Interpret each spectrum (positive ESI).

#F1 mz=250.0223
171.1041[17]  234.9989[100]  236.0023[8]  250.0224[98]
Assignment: Ion C12H13BrN+, likely [M+H]+ of C12H12BrN; structure open. (p = 0.99). Eluted at 30.5 min.

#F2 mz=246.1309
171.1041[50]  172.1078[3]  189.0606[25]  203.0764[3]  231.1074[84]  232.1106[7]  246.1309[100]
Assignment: Ion C15H20NS+, likely [M+H]+ of C15H19NS; structure open. Class: Naphthalenes. (p = 0.96). Eluted at 31.2 min.

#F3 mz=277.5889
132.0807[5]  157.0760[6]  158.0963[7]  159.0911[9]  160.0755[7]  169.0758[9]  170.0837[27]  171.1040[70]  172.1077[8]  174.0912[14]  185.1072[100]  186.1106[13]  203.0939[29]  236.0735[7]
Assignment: Unassigned. Eluted at 31.7 min.

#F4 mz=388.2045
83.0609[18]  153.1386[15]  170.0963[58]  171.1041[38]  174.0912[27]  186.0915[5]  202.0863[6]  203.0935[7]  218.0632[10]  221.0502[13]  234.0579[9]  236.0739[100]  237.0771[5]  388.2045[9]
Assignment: Ion C21H30N3O2S+, likely [M+H]+ of C21H29N3O2S; structure open. (p = 0.91). Eluted at 34.8 min.

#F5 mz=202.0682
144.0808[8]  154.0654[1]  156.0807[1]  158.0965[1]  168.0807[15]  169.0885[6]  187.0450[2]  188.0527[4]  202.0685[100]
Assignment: The ion is C12H12NS+. (p = 1.00). Eluted at 40.1 min.

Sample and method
Source given for the study: environmental samples
Method: carbonyl derivatization
Data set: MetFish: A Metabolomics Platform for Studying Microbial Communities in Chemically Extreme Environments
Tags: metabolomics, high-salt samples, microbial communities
